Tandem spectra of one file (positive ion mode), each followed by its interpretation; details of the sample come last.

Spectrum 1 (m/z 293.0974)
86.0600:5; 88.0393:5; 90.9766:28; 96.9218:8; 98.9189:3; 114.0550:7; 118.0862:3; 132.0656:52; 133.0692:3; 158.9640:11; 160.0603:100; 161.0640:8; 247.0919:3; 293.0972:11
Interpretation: EDTA, C10H16N2O8, [M+H]+, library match (level 2). SMILES O=C(O)CN(CCN(CC(=O)O)CC(=O)O)CC(=O)O Regioisomers cannot be ruled out by MS2. Eluted at 0.2 min.
Peak assignments: 86.0600 C4H8NO+; 88.0393 C3H6NO2+; 114.0550 C5H8NO2+; 132.0656 C5H10NO3+; 160.0603 C6H10NO4+ from *CCN(CC(=O)O)CC(=O)O; 247.0919 C9H15N2O6+ (loss of CH2O2); 293.0972 C10H17N2O8+ (precursor)

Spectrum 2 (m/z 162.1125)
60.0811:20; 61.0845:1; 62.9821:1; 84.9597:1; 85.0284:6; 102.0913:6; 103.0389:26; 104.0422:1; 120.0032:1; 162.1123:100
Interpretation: Ion formula C7H16NO3+; adduct and structure open. Eluted at 0.2 min.
Peak assignments: 60.0811 C3H10N+; 85.0284 C4H5O2+ (loss of C3H11NO); 102.0913 C5H12NO+ (loss of C2H4O2); 103.0389 C4H7O3+ (loss of C3H9N); 162.1123 C7H16NO3+ (precursor)

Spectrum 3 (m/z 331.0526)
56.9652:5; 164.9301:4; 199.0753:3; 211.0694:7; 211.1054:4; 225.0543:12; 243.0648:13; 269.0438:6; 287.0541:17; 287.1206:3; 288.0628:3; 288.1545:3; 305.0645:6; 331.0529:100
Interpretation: No confident match or formula. Eluted at 0.3 min.

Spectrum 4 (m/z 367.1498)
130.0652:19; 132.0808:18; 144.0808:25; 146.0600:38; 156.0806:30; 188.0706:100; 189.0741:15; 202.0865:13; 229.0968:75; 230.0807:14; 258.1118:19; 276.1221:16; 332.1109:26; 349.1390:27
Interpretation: [M+H]+ of C17H22N2O7. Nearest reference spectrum 1-beta-D-Glucopyranosyl-L-tryptophan, NC(Cc1cn(C2OC(CO)C(O)C(O)C2O)c2ccccc12)C(=O)O; the fit is partial, so an isomer is as likely. Eluted at 0.7 min.
Peak assignments: 130.0652 C9H8N+; 132.0808 C9H10N+; 144.0808 C10H10N+; 146.0600 C9H8NO+; 156.0806 C11H10N+; 188.0706 C11H10NO2+; 202.0865 C12H12NO2+; 229.0968 C13H13N2O2+; 230.0807 C13H12NO3+; 258.1118 C15H16NO3+; 276.1221 C15H18NO4+ (loss of C2H5NO3); 332.1109 C17H18NO6+ (loss of H2O + NH3)

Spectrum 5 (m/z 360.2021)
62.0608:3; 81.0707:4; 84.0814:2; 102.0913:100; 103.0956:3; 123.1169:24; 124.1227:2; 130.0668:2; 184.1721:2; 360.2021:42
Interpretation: Likely formula C17H29NO7 ([M+H]+, ion C17H30NO7+). Eluted at 0.8 min.
Peak assignments: 102.0913 C5H12NO+; 123.1169 C9H15+; 360.2021 C17H30NO7+ (precursor)
Candidates for C17H29NO7 [M+H]+, with the chance of each: CC1(C)CC(OC(=O)CC(CC(=O)O)C(=O)O)CC(C)(C)N1CCO (in silico): 13%; none of these: 87%

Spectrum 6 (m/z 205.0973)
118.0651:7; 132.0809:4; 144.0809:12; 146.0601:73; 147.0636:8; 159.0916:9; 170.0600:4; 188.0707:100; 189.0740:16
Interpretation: C11H12N2O2, seen as [M+H]+. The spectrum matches Tryptophan, NC(Cc1c[nH]c2ccccc12)C(=O)O (MSI level 2). The isomer O=C(O)CNCc1c[nH]c2ccccc12 fits about as well. Eluted at 0.8 min.
Peak assignments: 118.0651 C8H8N+ (loss of C3H5NO2); 132.0809 C9H10N+ (loss of C2H3NO2); 144.0809 C10H10N+ (loss of CH3NO2); 146.0601 C9H8NO+ (loss of C2H5NO); 159.0916 C10H11N2+ (loss of CH2O2); 170.0600 C11H8NO+ (loss of H2O + NH3); 188.0707 C11H10NO2+ (loss of NH3)

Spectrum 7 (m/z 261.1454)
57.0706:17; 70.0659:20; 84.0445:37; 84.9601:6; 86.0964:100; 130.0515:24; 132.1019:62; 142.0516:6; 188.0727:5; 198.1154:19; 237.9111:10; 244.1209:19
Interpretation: [M+H]+, C11H20N2O5, CC(C)CC(NC(=O)CCC(N)C(=O)O)C(=O)O, gamma-Glutamylleucine [level 2] Regioisomers cannot be ruled out by MS2. Eluted at 1.1 min.
Peak assignments: 84.0445 C4H6NO+; 86.0964 C5H12N+; 130.0515 C8H6N2+•; 132.1019 C6H14NO2+

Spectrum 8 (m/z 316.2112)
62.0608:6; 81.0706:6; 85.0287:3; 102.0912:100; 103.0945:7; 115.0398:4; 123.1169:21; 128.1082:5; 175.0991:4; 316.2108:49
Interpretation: Likely formula C16H29NO5 ([M+H]+, ion C16H30NO5+). Eluted at 1.7 min.
Peak assignments: 62.0608 C2H8NO+; 81.0706 C6H9+; 102.0912 C5H12NO+; 123.1169 C9H15+; 316.2108 C16H30NO5+ (precursor)
Candidates for C16H29NO5 [M+H]+, with the chance of each: COC(=O)CCC(=O)OCCN1C(C)(C)CC(O)CC1(C)C: 11%; CC1(C)CC(OC(=O)CCCC(=O)O)CC(C)(C)N1CCO (in silico): 3%; COC(=O)CCC(=O)OC1CC(C)(C)N(CCO)C(C)(C)C1 (in silico): 3%; none of these: 83%

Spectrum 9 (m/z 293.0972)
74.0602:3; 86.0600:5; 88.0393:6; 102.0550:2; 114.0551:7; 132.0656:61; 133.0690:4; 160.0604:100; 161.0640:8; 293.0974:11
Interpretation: Putatively EDTA (C10H16N2O8, [M+H]+): O=C(O)CN(CCN(CC(=O)O)CC(=O)O)CC(=O)O. Eluted at 2.0 min.
Peak assignments: 74.0602 C3H8NO+; 86.0600 C4H8NO+; 88.0393 C3H6NO2+; 102.0550 C4H8NO2+; 114.0551 C5H8NO2+; 132.0656 C5H10NO3+; 160.0604 C6H10NO4+ from *CCN(CC(=O)O)CC(=O)O; 293.0974 C10H17N2O8+ (precursor)

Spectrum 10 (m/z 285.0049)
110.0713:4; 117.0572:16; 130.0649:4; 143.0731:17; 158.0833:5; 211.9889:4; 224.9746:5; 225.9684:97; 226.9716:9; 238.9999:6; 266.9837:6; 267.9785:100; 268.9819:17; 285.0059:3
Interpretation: Not annotated. Eluted at 2.1 min.

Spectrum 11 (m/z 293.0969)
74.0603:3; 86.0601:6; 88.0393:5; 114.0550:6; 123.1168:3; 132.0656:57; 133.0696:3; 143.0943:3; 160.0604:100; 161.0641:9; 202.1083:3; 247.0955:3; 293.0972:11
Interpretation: [M+H]+, C10H16N2O8, O=C(O)CN(CCN(CC(=O)O)CC(=O)O)CC(=O)O, EDTA [level 2]. Eluted at 2.2 min.
Peak assignments: 74.0603 C3H8NO+; 86.0601 C4H8NO+; 88.0393 C3H6NO2+; 114.0550 C5H8NO2+; 132.0656 C5H10NO3+; 160.0604 C6H10NO4+ from *CCN(CC(=O)O)CC(=O)O; 293.0972 C10H17N2O8+ (precursor)

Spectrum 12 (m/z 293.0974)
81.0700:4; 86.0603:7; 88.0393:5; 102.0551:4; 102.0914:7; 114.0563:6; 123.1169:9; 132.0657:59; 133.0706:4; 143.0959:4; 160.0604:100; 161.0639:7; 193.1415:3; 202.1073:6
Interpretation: C10H16N2O8, seen as [M+H]+. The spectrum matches EDTA, O=C(O)CN(CCN(CC(=O)O)CC(=O)O)CC(=O)O (MSI level 2). Eluted at 2.3 min.
Peak assignments: 86.0603 C4H8NO+; 88.0393 C3H6NO2+; 102.0551 C4H8NO2+; 132.0657 C5H10NO3+; 160.0604 C6H10NO4+ from *CCN(CC(=O)O)CC(=O)O

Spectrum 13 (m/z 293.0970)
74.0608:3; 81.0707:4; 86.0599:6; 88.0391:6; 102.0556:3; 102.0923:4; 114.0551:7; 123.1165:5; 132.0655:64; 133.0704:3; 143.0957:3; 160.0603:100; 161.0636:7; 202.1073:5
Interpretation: EDTA, C10H16N2O8, [M+H]+, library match (level 2). SMILES O=C(O)CN(CCN(CC(=O)O)CC(=O)O)CC(=O)O. Eluted at 2.5 min.
Peak assignments: 74.0608 C3H8NO+; 86.0599 C4H8NO+; 88.0391 C3H6NO2+; 102.0556 C4H8NO2+; 114.0551 C5H8NO2+; 132.0655 C5H10NO3+; 160.0603 C6H10NO4+ from *CCN(CC(=O)O)CC(=O)O

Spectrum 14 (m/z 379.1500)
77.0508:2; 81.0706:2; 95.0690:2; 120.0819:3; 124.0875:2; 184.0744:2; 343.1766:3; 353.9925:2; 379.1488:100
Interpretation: No confident match or formula. Eluted at 2.8 min.

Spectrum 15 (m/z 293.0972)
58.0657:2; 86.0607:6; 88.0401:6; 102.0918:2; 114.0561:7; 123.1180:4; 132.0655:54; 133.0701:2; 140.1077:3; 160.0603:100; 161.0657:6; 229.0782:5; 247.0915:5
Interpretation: C10H16N2O8, seen as [M+H]+. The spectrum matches EDTA, O=C(O)CN(CCN(CC(=O)O)CC(=O)O)CC(=O)O (MSI level 2). Eluted at 2.9 min.
Peak assignments: 86.0607 C4H8NO+; 88.0401 C3H6NO2+; 132.0655 C5H10NO3+; 160.0603 C6H10NO4+ from *CCN(CC(=O)O)CC(=O)O; 247.0915 C9H15N2O6+ (loss of CH2O2)

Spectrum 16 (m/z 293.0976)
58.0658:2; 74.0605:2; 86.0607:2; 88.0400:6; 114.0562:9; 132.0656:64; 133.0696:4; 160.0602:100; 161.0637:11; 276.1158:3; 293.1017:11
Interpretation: Neutral formula C10H16N2O8 ([M+H]+); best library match EDTA, SMILES O=C(O)CN(CCN(CC(=O)O)CC(=O)O)CC(=O)O. Eluted at 3.0 min.
Peak assignments: 74.0605 C3H8NO+; 86.0607 C4H8NO+; 88.0400 C3H6NO2+; 132.0656 C5H10NO3+; 160.0602 C6H10NO4+ from *CCN(CC(=O)O)CC(=O)O

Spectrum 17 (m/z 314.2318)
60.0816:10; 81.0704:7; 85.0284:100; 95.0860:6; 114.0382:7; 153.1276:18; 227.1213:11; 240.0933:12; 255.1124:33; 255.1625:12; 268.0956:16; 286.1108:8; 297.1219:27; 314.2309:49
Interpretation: Ion formula C17H32NO4+; adduct and structure open. Eluted at 3.3 min.
Peak assignments: 60.0816 C3H10N+; 81.0704 C6H9+; 85.0284 C4H5O2+; 95.0860 C7H11+; 153.1276 C10H17O+; 314.2309 C17H32NO4+ (precursor)

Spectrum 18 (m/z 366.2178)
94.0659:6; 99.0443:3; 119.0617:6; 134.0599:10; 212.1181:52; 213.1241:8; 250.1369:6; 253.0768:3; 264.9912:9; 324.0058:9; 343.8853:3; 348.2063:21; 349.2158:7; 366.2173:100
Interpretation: Ion formula C22H28N3O2+; adduct and structure open. Eluted at 3.7 min.
Peak assignments: 94.0659 C6H8N+; 99.0443 C5H7O2+; 134.0599 C8H8NO+; 212.1181 C13H14N3+; 348.2063 C22H26N3O+ (loss of H2O); 349.2158 C22H27N3O+•; 366.2173 C22H28N3O2+ (precursor)

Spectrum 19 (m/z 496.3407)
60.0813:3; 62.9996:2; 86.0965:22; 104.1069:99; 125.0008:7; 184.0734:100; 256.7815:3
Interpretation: LPC 16:0, C24H50NO7P, [M+H]+; lysophosphatidylcholine by its class-specific fragments. Eluted at 4.2 min.
Peak assignments: 86.0965 C5H12N+; 104.1069 C5H14NO+; 125.0008 C2H6O4P+; 184.0734 C5H15NO4P+

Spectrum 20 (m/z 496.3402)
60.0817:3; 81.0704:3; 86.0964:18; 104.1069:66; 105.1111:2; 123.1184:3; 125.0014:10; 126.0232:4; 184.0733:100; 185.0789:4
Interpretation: Fragments are those of a lysophosphatidylcholine. Mass fits LPC 16:0, C24H50NO7P, as [M+H]+. Eluted at 4.4 min.
Peak assignments: 86.0964 C5H12N+; 104.1069 C5H14NO+; 184.0733 C5H15NO4P+

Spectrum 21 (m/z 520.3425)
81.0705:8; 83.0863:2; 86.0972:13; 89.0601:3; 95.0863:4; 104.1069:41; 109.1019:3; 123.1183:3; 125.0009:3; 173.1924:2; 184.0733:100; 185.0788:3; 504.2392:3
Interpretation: Lipid: LPC 18:2 (C26H50NO7P, [M+H]+). Eluted at 4.4 min.
Peak assignments: 81.0705 C6H9+; 86.0972 C5H12N+; 104.1069 C5H14NO+; 184.0733 C5H15NO4P+

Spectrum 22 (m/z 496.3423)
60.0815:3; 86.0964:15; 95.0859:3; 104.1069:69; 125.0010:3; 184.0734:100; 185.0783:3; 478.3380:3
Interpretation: [M+H]+ of LPC 16:0, C24H50NO7P (rule-based lipid annotation). Eluted at 4.6 min.
Peak assignments: 86.0964 C5H12N+; 104.1069 C5H14NO+; 184.0734 C5H15NO4P+

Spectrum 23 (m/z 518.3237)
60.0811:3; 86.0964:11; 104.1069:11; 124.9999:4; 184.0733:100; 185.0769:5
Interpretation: Ion formula C24H50NNaO7P+; adduct and structure open. Class: Glycerophospholipids. This ion alone may not settle the call. Eluted at 4.8 min.
Peak assignments: 86.0964 C5H12N+; 104.1069 C5H14NO+

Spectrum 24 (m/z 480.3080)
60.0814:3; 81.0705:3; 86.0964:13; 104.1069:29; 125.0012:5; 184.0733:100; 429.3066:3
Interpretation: [M+H]+ of LPC 15:1, C23H46NO7P (rule-based lipid annotation). Eluted at 4.9 min.
Peak assignments: 86.0964 C5H12N+; 104.1069 C5H14NO+; 184.0733 C5H15NO4P+

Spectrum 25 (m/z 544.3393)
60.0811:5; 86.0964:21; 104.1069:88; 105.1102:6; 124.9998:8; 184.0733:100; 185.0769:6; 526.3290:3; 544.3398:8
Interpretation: Fragments are those of a lysophosphatidylcholine. Mass fits LPC 20:4, C28H50NO7P, as [M+H]+. Eluted at 5.0 min.
Peak assignments: 60.0811 C3H10N+; 86.0964 C5H12N+; 104.1069 C5H14NO+; 124.9998 C2H6O4P+; 184.0733 C5H15NO4P+; 544.3398 C28H51NO7P+ (precursor)

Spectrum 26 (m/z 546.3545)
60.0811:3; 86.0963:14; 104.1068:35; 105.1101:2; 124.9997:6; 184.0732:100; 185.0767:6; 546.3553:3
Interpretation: LPC 20:3, C28H52NO7P, [M+H]+; lysophosphatidylcholine by its class-specific fragments. Double-bond position and branching are not determined. Eluted at 5.1 min.
Peak assignments: 86.0963 C5H12N+; 104.1068 C5H14NO+; 124.9997 C2H6O4P+; 184.0732 C5H15NO4P+; 546.3553 C28H53NO7P+ (precursor)

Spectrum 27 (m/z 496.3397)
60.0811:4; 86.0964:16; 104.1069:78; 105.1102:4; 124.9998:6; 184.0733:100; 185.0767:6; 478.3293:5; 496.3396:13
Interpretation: Lipid: LPC 16:0 (C24H50NO7P, [M+H]+). Eluted at 5.2 min.
Peak assignments: 60.0811 C3H10N+; 86.0964 C5H12N+; 104.1069 C5H14NO+; 124.9998 C2H6O4P+; 184.0733 C5H15NO4P+; 478.3293 C24H49NO6P+ (loss of H2O); 496.3396 C24H51NO7P+ (precursor)

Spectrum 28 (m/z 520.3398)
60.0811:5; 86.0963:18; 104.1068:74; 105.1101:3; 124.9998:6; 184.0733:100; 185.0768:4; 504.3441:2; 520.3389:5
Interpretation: [M+H]+ of LPC 18:2, C26H50NO7P (rule-based lipid annotation). Eluted at 5.4 min.
Peak assignments: 60.0811 C3H10N+; 86.0963 C5H12N+; 104.1068 C5H14NO+; 124.9998 C2H6O4P+; 184.0733 C5H15NO4P+; 520.3389 C26H51NO7P+ (precursor)

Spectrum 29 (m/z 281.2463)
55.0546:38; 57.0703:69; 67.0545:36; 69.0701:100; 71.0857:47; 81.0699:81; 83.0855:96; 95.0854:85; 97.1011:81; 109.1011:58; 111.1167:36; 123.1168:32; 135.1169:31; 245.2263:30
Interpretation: Ion formula C18H33O2+; adduct and structure open. Eluted at 5.4 min.
Peak assignments: 55.0546 C4H7+; 57.0703 C4H9+; 67.0545 C5H7+; 69.0701 C5H9+; 71.0857 C5H11+; 81.0699 C6H9+; 83.0855 C6H11+; 95.0854 C7H11+; 97.1011 C7H13+; 109.1011 C8H13+; 111.1167 C8H15+; 123.1168 C9H15+; 135.1169 C10H15+; 245.2263 C18H29+ (loss of 2 H2O)

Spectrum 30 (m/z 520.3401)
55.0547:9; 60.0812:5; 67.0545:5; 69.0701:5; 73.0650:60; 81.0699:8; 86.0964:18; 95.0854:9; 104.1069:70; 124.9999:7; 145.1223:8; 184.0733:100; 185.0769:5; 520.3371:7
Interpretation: Fragments are those of a lysophosphatidylcholine. Mass fits LPC 18:2, C26H50NO7P, as [M+H]+. Eluted at 5.6 min.
Peak assignments: 55.0547 C4H7+; 60.0812 C3H10N+; 67.0545 C5H7+; 69.0701 C5H9+; 73.0650 C4H9O+; 81.0699 C6H9+; 86.0964 C5H12N+; 95.0854 C7H11+; 104.1069 C5H14NO+; 124.9999 C2H6O4P+; 145.1223 C8H17O2+; 184.0733 C5H15NO4P+; 520.3371 C26H51NO7P+ (precursor)

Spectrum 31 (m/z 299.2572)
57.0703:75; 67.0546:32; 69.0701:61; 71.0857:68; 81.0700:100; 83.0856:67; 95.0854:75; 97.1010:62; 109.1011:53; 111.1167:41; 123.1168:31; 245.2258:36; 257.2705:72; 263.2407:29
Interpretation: Ion formula C18H35O3+; adduct and structure open. Eluted at 5.7 min.
Peak assignments: 57.0703 C4H9+; 67.0546 C5H7+; 69.0701 C5H9+; 71.0857 C5H11+; 81.0700 C6H9+; 83.0856 C6H11+; 95.0854 C7H11+; 97.1010 C7H13+; 109.1011 C8H13+; 111.1167 C8H15+; 123.1168 C9H15+; 245.2258 C18H29+ (loss of 3 H2O)

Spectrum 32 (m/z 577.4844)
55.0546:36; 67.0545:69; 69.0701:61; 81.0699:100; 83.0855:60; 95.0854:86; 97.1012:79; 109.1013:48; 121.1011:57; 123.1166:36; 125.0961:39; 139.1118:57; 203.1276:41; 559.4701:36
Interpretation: Tentative composition C36H65O5+. Eluted at 5.9 min.
Peak assignments: 55.0546 C4H7+; 67.0545 C5H7+; 69.0701 C5H9+; 81.0699 C6H9+; 83.0855 C6H11+; 95.0854 C7H11+; 97.1012 C7H13+; 109.1013 C8H13+; 121.1011 C9H13+; 123.1166 C9H15+; 125.0961 C8H13O+; 139.1118 C9H15O+; 203.1276 C10H19O4+; 559.4701 C36H63O4+ (loss of H2O)

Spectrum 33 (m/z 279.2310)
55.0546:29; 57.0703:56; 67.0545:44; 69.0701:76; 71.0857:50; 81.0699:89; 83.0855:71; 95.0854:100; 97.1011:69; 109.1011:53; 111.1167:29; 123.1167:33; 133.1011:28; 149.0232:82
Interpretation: Ion formula C18H31O2+; adduct and structure open. Eluted at 5.9 min.
Peak assignments: 55.0546 C4H7+; 57.0703 C4H9+; 67.0545 C5H7+; 69.0701 C5H9+; 71.0857 C5H11+; 81.0699 C6H9+; 83.0855 C6H11+; 95.0854 C7H11+; 97.1011 C7H13+; 109.1011 C8H13+; 111.1167 C8H15+; 123.1167 C9H15+; 133.1011 C10H13+

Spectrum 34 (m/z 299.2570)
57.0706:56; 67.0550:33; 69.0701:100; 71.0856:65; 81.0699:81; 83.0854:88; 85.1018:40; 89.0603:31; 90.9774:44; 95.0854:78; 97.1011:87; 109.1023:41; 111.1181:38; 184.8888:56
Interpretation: Ion formula C18H35O3+; adduct and structure open. Eluted at 6.0 min.
Peak assignments: 57.0706 C4H9+; 67.0550 C5H7+; 69.0701 C5H9+; 71.0856 C5H11+; 81.0699 C6H9+; 83.0854 C6H11+; 85.1018 C6H13+; 95.0854 C7H11+; 97.1011 C7H13+

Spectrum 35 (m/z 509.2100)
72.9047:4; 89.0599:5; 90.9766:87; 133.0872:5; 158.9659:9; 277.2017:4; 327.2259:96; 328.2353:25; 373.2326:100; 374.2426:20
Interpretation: No confident match or formula. Eluted at 7.3 min.

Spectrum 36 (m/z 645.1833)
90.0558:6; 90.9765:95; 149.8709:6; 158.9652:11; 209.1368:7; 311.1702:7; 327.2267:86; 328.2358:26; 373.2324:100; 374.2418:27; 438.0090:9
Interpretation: Formula C32H31F3N2O7S ([M+H]+), rings plus double bonds: 17. No structure assigned. Eluted at 7.3 min.
Peak assignments: 90.0558 C3H8NO2+; 158.9652 C4FN2O2S+; 374.2418 C27H31F+•

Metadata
Organism or sample type: Homo sapiens
Mass spectrometer: Q Exactive
Preparation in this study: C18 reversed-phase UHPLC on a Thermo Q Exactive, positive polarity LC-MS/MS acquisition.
Material: blood plasma
Method: C18 RP-UHPLC, positive mode, Q Exactive
Project: ONR HumanStudy
